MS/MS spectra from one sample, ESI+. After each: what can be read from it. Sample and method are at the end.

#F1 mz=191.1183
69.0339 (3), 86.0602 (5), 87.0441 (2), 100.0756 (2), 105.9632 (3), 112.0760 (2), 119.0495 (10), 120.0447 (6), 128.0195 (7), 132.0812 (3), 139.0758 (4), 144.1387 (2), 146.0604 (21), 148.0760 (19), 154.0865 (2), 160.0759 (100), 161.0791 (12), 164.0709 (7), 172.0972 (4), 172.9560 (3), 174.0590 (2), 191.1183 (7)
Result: Ion C11H15N2O+, likely [M+H]+ of C11H14N2O; structure open. Likely class: Indoles and derivatives. Elutes at 0.5 min.
Annotated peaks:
- 191.1183 precursor
- 160.0759 C10H10NO+ loss of CH5N
- 148.0760 C9H10NO+ loss of C2H5N
- 146.0604 C9H8NO+ loss of C2H7N
- 120.0447 C7H6NO+ loss of C4H9N
- 119.0495 C8H7O+ loss of C3H8N2
- 86.0602 C4H8NO+ loss of C7H7N
Ranked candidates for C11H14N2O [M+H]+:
- N-Methylserotonin, CNCCc1c[nH]c2ccc(O)cc12: 0.33
- Norpsilocin, CNCCc1c[nH]c2cccc(O)c12: 0.28
- other: 0.39

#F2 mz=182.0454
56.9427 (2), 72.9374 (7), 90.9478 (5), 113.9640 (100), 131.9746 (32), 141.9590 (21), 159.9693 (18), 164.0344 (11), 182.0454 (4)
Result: Unassigned. Elutes at 1.4 min.

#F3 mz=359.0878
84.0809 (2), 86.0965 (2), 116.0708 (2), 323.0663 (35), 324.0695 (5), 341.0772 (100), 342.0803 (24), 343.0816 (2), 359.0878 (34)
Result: Ion C17H15N2O7+; neutral C17H14N2O7, RDBE 12; structure open. Elutes at 0.7 min.
Annotated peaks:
- 359.0878 precursor
- 341.0772 C17H13N2O6+ loss of H2O
- 323.0663 C17H11N2O5+ loss of 2 H2O

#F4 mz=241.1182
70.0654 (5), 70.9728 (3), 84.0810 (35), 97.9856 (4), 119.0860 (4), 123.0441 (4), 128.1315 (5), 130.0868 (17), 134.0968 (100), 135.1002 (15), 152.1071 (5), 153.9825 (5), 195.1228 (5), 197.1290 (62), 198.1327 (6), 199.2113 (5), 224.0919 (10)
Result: Ion C11H17N2O4+, likely [M+H]+ of C11H16N2O4; structure open. Likely class: Carboxylic acids and derivatives. Elutes at 1.7 min.
Annotated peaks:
- 224.0919 C11H14NO4+ loss of NH3
- 197.1290 C10H17N2O2+ loss of CO2
- 152.1071 C9H14NO+ loss of C2H3NO3
- 134.0968 C9H12N+ loss of C2H5NO4
- 130.0868 C6H12NO2+ loss of C5H5NO2
- 123.0441 C7H7O2+ loss of C4H10N2O2
- 84.0810 C5H10N+ loss of C6H7NO4
- 70.0654 C4H8N+ loss of C7H9NO4
Ranked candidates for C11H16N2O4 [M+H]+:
- NC(CCCCn1cccc1C(=O)O)C(=O)O (in silico): 0.12
- other: 0.88

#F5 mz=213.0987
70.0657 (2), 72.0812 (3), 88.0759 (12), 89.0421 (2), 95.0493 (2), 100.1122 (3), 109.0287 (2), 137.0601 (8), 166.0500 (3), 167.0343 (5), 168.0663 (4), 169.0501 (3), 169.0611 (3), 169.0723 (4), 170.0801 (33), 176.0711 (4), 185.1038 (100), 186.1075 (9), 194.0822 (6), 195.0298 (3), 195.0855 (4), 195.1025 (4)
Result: Ion C8H13N4O3+, likely [M+H]+ of C8H12N4O3; structure open. Likely class: Diazines. Elutes at 0.7 min.
Annotated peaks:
- 185.1038 C7H13N4O2+ loss of CO
- 170.0801 C6H10N4O2+•
- 88.0759 C4H10NO+ loss of C4H3N3O2
Ranked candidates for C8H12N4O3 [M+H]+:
- CN(C=O)c1c(N)n(C)c(=O)n(C)c1=O: 0.49
- other: 0.51

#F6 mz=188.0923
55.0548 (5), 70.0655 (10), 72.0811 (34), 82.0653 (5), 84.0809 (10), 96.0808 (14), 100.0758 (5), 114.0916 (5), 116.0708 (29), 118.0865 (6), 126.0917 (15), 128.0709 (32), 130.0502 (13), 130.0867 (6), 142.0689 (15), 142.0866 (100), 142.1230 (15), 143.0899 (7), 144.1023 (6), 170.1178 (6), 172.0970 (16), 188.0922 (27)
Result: Ion formula C8H14NO4+; adduct and structure open. Likely class: Carboxylic acids and derivatives. Elutes at 0.3 min.
Annotated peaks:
- 188.0922 precursor
- 144.1023 C7H14NO2+ loss of CO2
- 142.0866 C7H12NO2+ loss of CH2O2
- 130.0867 C6H12NO2+ loss of C2H2O2
- 130.0502 C5H8NO3+ loss of C3H6O
- 128.0709 C6H10NO2+ loss of C2H4O2
- 126.0917 C7H12NO+ loss of CH2O3
- 118.0865 C5H12NO2+ loss of C3H2O2
- 116.0708 C5H10NO2+ loss of C3H4O2
- 114.0916 C6H12NO+ loss of C2H2O3
- 100.0758 C5H10NO+ loss of C3H4O3
- 96.0808 C6H10N+ loss of C2H4O4
- 84.0809 C5H10N+ loss of C3H4O4
- 82.0653 C5H8N+ loss of C3H6O4
- 72.0811 C4H10N+ loss of C4H4O4
- 70.0655 C4H8N+ loss of C4H6O4
- 55.0548 C4H7+ loss of C4H7NO4

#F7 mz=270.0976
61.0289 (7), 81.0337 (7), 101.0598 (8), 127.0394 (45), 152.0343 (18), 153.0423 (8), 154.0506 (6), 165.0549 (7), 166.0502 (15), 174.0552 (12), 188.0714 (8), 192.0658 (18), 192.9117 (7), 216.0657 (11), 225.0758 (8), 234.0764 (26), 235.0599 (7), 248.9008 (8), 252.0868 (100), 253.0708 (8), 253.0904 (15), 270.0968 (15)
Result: Ion C12H16NO6+, likely [M+H]+ of C12H15NO6; structure open. Elutes at 0.6 min.
Annotated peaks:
- 270.0968 precursor
- 253.0708 C12H13O6+ loss of NH3
- 252.0868 C12H14NO5+ loss of H2O
- 235.0599 C12H11O5+ loss of H2O + NH3
- 234.0764 C12H12NO4+ loss of 2 H2O
- 225.0758 C11H13O5+ loss of CH3NO
- 216.0657 C12H10NO3+ loss of 3 H2O
- 192.0658 C10H10NO3+ loss of C2H6O3
- 188.0714 C11H10NO2+ loss of CH6O4
- 174.0552 C10H8NO2+ loss of C2H8O4
- 166.0502 C8H8NO3+ loss of C4H8O3
- 165.0549 C9H9O3+ loss of C3H7NO3
- 154.0506 C7H8NO3+ loss of C5H8O3
- 152.0343 C7H6NO3+ loss of C5H10O3
- 127.0394 C6H7O3+ loss of C6H9NO3
- 101.0598 C5H9O2+ loss of C7H7NO4
- 81.0337 C5H5O+ loss of C7H11NO5
- 61.0289 C2H5O2+

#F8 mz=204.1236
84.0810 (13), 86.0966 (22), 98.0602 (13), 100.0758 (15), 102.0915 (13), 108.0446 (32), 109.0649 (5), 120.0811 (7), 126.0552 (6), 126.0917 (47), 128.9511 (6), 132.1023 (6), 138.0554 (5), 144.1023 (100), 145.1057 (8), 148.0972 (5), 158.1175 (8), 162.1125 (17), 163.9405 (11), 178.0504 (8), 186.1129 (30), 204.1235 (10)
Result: Ion formula C9H18NO4+; adduct and structure open. Elutes at 0.6 min.
Annotated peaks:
- 204.1235 precursor
- 186.1129 C9H16NO3+ loss of H2O
- 162.1125 C7H16NO3+ loss of C2H2O
- 158.1175 C8H16NO2+ loss of CH2O2
- 148.0972 C6H14NO3+ loss of C3H4O
- 144.1023 C7H14NO2+ loss of C2H4O2
- 138.0554 C7H8NO2+ loss of C2H10O2
- 132.1023 C6H14NO2+ loss of C3H4O2
- 126.0917 C7H12NO+ loss of C2H6O3
- 126.0552 C6H8NO2+ loss of C3H10O2
- 120.0811 C8H10N+ loss of CH8O4
- 109.0649 C7H9O+ loss of C2H9NO3
- 108.0446 C6H6NO+ loss of C3H12O3
- 102.0915 C5H12NO+ loss of C4H6O3
- 100.0758 C5H10NO+ loss of C4H8O3
- 98.0602 C5H8NO+ loss of C4H10O3
- 86.0966 C5H12N+ loss of C4H6O4
- 84.0810 C5H10N+ loss of C4H8O4

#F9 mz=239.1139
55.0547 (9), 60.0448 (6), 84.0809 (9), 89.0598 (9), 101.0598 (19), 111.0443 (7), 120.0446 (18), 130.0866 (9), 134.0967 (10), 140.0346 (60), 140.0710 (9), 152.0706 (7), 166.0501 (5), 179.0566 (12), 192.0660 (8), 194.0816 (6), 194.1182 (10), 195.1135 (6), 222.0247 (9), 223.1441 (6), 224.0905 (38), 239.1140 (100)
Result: Best ion formula, uncertain: C10H15N4O3+. Elutes at 0.4 min.
Annotated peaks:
- 239.1140 precursor
- 224.0905 C9H12N4O3+•
- 179.0566 C7H7N4O2+ loss of C3H8O
- 166.0501 C8H8NO3+ loss of C2H7N3
- 152.0706 C8H10NO2+ loss of C2H5N3O
- 140.0710 C7H10NO2+ loss of C3H5N3O
- 140.0346 C6H6NO3+ loss of C4H9N3
- 134.0967 C9H12N+ loss of CH3N3O3
- 130.0866 C6H12NO2+ loss of C4H3N3O
- 120.0446 C7H6NO+ loss of C3H9N3O2
- 111.0443 C6H7O2+ loss of C4H8N4O
- 101.0598 C5H9O2+ loss of C5H6N4O
- 89.0598 C4H9O2+ loss of C6H6N4O
- 84.0809 C5H10N+ loss of C5H5N3O3
- 60.0448 C2H6NO+ loss of C8H9N3O2
- 55.0547 C4H7+ loss of C6H8N4O3

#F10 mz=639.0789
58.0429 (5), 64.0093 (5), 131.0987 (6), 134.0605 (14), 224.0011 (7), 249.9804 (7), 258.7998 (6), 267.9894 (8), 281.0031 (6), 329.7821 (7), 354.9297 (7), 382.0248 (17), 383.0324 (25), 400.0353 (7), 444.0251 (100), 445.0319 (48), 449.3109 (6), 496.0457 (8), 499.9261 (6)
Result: Unassigned. Elutes at 1.9 min.

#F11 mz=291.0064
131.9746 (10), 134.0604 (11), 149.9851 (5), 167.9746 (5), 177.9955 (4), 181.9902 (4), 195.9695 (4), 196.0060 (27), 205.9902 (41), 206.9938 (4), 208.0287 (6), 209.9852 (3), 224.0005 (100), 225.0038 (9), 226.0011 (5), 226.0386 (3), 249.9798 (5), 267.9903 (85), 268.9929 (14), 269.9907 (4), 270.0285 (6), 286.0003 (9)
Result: Unknown. Elutes at 1.9 min.

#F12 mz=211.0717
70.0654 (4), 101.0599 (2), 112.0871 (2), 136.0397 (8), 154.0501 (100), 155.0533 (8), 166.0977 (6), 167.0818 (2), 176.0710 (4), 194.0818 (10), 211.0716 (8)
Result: Ion C9H11N2O4+, likely [M+H]+ of C9H10N2O4; structure open. Elutes at 0.4 min.
Annotated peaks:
- 211.0716 precursor
- 154.0501 C7H8NO3+ loss of C2H3NO
- 136.0397 C7H6NO2+ loss of C2H5NO2
Ranked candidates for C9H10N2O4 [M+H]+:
- 3-[(2-aminoacetyl)amino]-4-hydroxybenzoic acid, NCC(=O)Nc1cc(C(=O)O)ccc1O: 0.08
- 5-[(2-aminoacetyl)amino]-2-hydroxybenzoic acid, NCC(=O)Nc1ccc(O)c(C(=O)O)c1: 0.03
- other: 0.89

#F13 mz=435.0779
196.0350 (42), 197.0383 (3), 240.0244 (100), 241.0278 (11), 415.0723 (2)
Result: Not annotated. Elutes at 1.9 min.

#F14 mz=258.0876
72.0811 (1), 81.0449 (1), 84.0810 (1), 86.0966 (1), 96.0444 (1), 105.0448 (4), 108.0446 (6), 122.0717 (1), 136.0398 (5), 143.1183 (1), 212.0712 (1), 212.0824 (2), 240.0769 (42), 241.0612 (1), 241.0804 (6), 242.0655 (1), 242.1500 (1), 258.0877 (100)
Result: Ion C13H12N3O3+, likely [M+H]+ of C13H11N3O3; structure open. Elutes at 0.5 min.
Annotated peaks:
- 258.0877 precursor
- 240.0769 C13H10N3O2+ loss of H2O
- 212.0824 C12H10N3O+ loss of CH2O2
- 136.0398 C7H6NO2+ loss of C6H6N2O
- 108.0446 C6H6NO+ loss of C7H6N2O2
- 105.0448 C6H5N2+ loss of C7H7NO3

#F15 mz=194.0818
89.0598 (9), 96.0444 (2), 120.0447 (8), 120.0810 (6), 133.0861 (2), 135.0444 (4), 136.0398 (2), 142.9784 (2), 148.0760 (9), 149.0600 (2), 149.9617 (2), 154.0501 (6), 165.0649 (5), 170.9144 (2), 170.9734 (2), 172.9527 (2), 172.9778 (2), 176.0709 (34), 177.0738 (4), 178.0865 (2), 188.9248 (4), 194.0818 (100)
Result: Best ion formula, uncertain: C10H12NO3+. Elutes at 0.5 min.
Annotated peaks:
- 194.0818 precursor
- 176.0709 C10H10NO2+ loss of H2O
- 154.0501 C7H8NO3+ loss of C3H4
- 149.0600 C9H9O2+ loss of CH3NO
- 148.0760 C9H10NO+ loss of CH2O2
- 136.0398 C7H6NO2+ loss of C3H6O
- 135.0444 C8H7O2+ loss of C2H5NO
- 120.0810 C8H10N+ loss of C2H2O3
- 120.0447 C7H6NO+ loss of C3H6O2
- 96.0444 C5H6NO+ loss of C5H6O2
- 89.0598 C4H9O2+ loss of C6H3NO

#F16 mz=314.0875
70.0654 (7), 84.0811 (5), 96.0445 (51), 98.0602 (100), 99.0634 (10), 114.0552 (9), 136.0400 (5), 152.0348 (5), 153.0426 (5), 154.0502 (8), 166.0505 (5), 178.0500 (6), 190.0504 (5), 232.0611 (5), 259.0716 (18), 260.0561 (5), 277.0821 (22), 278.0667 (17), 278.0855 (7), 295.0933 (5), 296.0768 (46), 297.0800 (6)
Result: Best ion formula, uncertain: C13H16NO8+. Elutes at 0.5 min.
Annotated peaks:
- 296.0768 C13H14NO7+ loss of H2O
- 278.0667 C13H12NO6+ loss of 2 H2O
- 260.0561 C13H10NO5+ loss of 3 H2O
- 232.0611 C12H10NO4+ loss of CH6O4
- 190.0504 C10H8NO3+ loss of C3H8O5
- 178.0500 C9H8NO3+ loss of C4H8O5
- 166.0505 C8H8NO3+ loss of C5H8O5
- 154.0502 C7H8NO3+ loss of C6H8O5
- 152.0348 C7H6NO3+ loss of C6H10O5
- 136.0400 C7H6NO2+ loss of C6H10O6
- 114.0552 C5H8NO2+
- 98.0602 C5H8NO+
- 96.0445 C5H6NO+
- 84.0811 C5H10N+
- 70.0654 C4H8N+

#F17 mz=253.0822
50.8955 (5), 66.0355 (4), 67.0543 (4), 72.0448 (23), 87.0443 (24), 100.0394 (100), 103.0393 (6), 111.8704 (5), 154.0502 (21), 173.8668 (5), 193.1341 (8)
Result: Ion C11H13N2O5+, likely [M+H]+ of C11H12N2O5; structure open. Elutes at 1.2 min.
Annotated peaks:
- 154.0502 C7H8NO3+ loss of C4H5NO2
- 103.0393 C4H7O3+ loss of C7H6N2O2
- 100.0394 C4H6NO2+ loss of C7H7NO3
- 87.0443 C4H7O2+ loss of C7H6N2O3
- 72.0448 C3H6NO+ loss of C8H7NO4
- 67.0543 C5H7+ loss of C6H6N2O5
Ranked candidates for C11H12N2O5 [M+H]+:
- 5-[(2-acetamidoacetyl)amino]-2-hydroxybenzoic acid, CC(=O)NCC(=O)Nc1ccc(O)c(C(=O)O)c1: 0.25
- 2-[(2-acetamidoacetyl)amino]-5-hydroxybenzoic acid, CC(=O)NCC(=O)Nc1ccc(O)cc1C(=O)O: 0.04
- other: 0.71

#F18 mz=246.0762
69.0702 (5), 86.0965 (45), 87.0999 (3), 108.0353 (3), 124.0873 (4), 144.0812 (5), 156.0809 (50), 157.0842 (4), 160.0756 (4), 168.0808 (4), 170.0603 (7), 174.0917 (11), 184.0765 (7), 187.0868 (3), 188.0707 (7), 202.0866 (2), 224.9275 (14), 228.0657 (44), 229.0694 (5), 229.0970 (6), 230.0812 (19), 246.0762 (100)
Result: Ion formula C13H12NO4+; adduct and structure open. Elutes at 1.7 min.
Annotated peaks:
- 246.0762 precursor
- 228.0657 C13H10NO3+ loss of H2O
- 202.0866 C12H12NO2+ loss of CO2
- 188.0707 C11H10NO2+ loss of C2H2O2
- 184.0765 C12H10NO+ loss of CH2O3
- 174.0917 C11H12NO+ loss of C2O3
- 170.0603 C11H8NO+ loss of C2H4O3
- 168.0808 C12H10N+ loss of CH2O4
- 160.0756 C10H10NO+ loss of C3H2O3
- 156.0809 C11H10N+ loss of C2H2O4
- 144.0812 C10H10N+ loss of C3H2O4

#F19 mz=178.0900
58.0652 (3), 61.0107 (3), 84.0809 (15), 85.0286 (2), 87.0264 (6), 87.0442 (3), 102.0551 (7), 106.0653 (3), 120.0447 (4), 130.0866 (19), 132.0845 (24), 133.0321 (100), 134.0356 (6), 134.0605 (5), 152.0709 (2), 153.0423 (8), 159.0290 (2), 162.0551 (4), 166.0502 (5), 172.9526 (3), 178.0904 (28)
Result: Ion C7H16NO2S+, likely [M+H]+ of C7H15NO2S; structure open. Likely class: Carboxylic acids and derivatives. Elutes at 0.4 min.
Annotated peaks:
- 178.0904 precursor
- 133.0321 C5H9O2S+ loss of C2H7N
- 132.0845 C6H14NS+ loss of CH2O2
- 130.0866 C6H12NO2+ loss of CH4S
- 102.0551 C4H8NO2+ loss of C3H8S
- 87.0264 C4H7S+ loss of C3H9NO2
- 84.0809 C5H10N+ loss of C2H6O2S
Ranked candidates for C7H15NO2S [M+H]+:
- 2-(dimethylamino)-4-methylsulfanylbutanoic acid, CSCCC(C(=O)O)N(C)C: 0.35
- 2-(ethylamino)-4-methylsulfanylbutanoic acid, CCNC(CCSC)C(=O)O: 0.06
- other: 0.59

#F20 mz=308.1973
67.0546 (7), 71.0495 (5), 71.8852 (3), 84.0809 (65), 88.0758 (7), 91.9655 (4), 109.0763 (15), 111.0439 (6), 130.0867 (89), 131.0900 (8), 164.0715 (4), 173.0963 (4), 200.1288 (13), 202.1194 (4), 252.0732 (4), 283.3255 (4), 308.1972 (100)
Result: Best ion formula, uncertain: C16H26N3O3+. Likely class: Carboxylic acids and derivatives. Elutes at 0.6 min.
Annotated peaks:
- 308.1972 precursor
- 202.1194 C8H16N3O3+ loss of C8H10
- 200.1288 C10H18NO3+ loss of C6H8N2
- 173.0963 C12H13O+ loss of C4H13N3O2
- 164.0715 C9H10NO2+ loss of C7H16N2O
- 130.0867 C6H12NO2+ loss of C10H14N2O
- 111.0439 C6H7O2+ loss of C10H19N3O
- 109.0763 C6H9N2+ loss of C10H17NO3
- 88.0758 C4H10NO+
- 84.0809 C5H10N+
- 71.0495 C4H7O+
- 67.0546 C5H7+

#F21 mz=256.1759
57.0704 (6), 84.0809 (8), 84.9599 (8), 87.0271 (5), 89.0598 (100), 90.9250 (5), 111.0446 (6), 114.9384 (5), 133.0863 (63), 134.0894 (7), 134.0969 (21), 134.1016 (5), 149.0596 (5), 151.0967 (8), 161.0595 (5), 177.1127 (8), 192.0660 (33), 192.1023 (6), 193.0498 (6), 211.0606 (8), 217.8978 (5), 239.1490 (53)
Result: Ion formula C10H26NO6+; adduct and structure open. Elutes at 1.0 min.
Annotated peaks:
- 239.1490 C10H23O6+ loss of NH3
- 177.1127 C8H17O4+ loss of C2H9NO2
- 151.0967 C6H15O4+ loss of C4H11NO2
- 133.0863 C6H13O3+ loss of C4H13NO3
- 111.0446 C6H7O2+ loss of C4H19NO4
- 89.0598 C4H9O2+ loss of C6H17NO4
- 57.0704 C4H9+ loss of C6H17NO6

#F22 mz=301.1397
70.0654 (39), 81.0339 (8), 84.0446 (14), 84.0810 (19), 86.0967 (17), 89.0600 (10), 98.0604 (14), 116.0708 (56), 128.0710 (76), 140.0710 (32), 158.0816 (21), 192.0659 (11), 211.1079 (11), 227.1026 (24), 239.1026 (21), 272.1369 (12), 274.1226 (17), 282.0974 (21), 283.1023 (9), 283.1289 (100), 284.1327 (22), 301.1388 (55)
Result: Ion C13H21N2O6+, likely [M+H]+ of C13H20N2O6; structure open. Elutes at 0.5 min.
Annotated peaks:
- 301.1388 precursor
- 283.1289 C13H19N2O5+ loss of H2O
- 272.1369 C12H20N2O5+•
- 239.1026 C11H15N2O4+ loss of C2H6O2
- 227.1026 C10H15N2O4+ loss of C3H6O2
- 211.1079 C10H15N2O3+ loss of C3H6O3
- 192.0659 C10H10NO3+ loss of C3H11NO3
- 158.0816 C7H12NO3+ loss of C6H9NO3
- 140.0710 C7H10NO2+ loss of C6H11NO4
- 128.0710 C6H10NO2+ loss of C7H11NO4
- 116.0708 C5H10NO2+ loss of C8H11NO4
- 98.0604 C5H8NO+
- 89.0600 C4H9O2+
- 86.0967 C5H12N+
- 84.0810 C5H10N+
- 84.0446 C4H6NO+
- 81.0339 C5H5O+
- 70.0654 C4H8N+

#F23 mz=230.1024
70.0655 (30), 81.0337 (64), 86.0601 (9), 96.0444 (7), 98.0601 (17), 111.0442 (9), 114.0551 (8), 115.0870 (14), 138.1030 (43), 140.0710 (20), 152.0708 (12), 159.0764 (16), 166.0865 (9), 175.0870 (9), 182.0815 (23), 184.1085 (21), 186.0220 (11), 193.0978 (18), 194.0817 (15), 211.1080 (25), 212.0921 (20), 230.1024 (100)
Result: Ion formula C10H16NO5+; adduct and structure open. Elutes at 0.4 min.
Annotated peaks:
- 230.1024 precursor
- 212.0921 C10H14NO4+ loss of H2O
- 194.0817 C10H12NO3+ loss of 2 H2O
- 182.0815 C9H12NO3+ loss of CH4O2
- 166.0865 C9H12NO2+ loss of CH2O2 + H2O
- 152.0708 C8H10NO2+ loss of C2H6O3
- 140.0710 C7H10NO2+ loss of C3H6O3
- 114.0551 C5H8NO2+ loss of C5H8O3
- 111.0442 C6H7O2+ loss of C4H9NO3
- 98.0601 C5H8NO+ loss of C5H8O4
- 96.0444 C5H6NO+ loss of C5H10O4
- 86.0601 C4H8NO+ loss of C6H8O4
- 81.0337 C5H5O+ loss of C5H11NO4
- 70.0655 C4H8N+ loss of C6H8O5

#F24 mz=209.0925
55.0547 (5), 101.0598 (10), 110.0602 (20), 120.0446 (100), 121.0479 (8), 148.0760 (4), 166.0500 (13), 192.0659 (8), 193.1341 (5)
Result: Ion formula C10H13N2O3+; adduct and structure open. Elutes at 0.5 min.
Annotated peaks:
- 192.0659 C10H10NO3+ loss of NH3
- 166.0500 C8H8NO3+ loss of C2H5N
- 120.0446 C7H6NO+ loss of C3H7NO2
- 110.0602 C6H8NO+ loss of C4H5NO2
- 101.0598 C5H9O2+ loss of C5H4N2O
- 55.0547 C4H7+ loss of C6H6N2O3

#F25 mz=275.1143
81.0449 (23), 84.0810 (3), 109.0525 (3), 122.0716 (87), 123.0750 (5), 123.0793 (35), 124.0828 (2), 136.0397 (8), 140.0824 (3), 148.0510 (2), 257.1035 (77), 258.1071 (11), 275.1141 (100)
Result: Ion C13H15N4O3+, likely [M+H]+ of C13H14N4O3; structure open. Likely class: Benzene and substituted derivatives. Elutes at 0.6 min.
Annotated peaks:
- 275.1141 precursor
- 257.1035 C13H13N4O2+ loss of H2O
- 136.0397 C7H6NO2+ loss of C6H9N3O
- 123.0793 C6H9N3+•
- 122.0716 C6H8N3+ loss of C7H7NO3
- 81.0449 C4H5N2+ loss of C9H10N2O3
Ranked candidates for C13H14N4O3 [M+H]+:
- Cc1ncc(CNc2cc(C(=O)O)ccc2O)c(N)n1 (in silico): 0.10
- other: 0.90

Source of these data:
Organism: Homo sapiens
Acquired on: Q Exactive
Preparation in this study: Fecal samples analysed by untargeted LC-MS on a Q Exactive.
Clinical group: inflammatory bowel disease
Material: feces
Title: IBD Stool Samples Metabolomics
Accession: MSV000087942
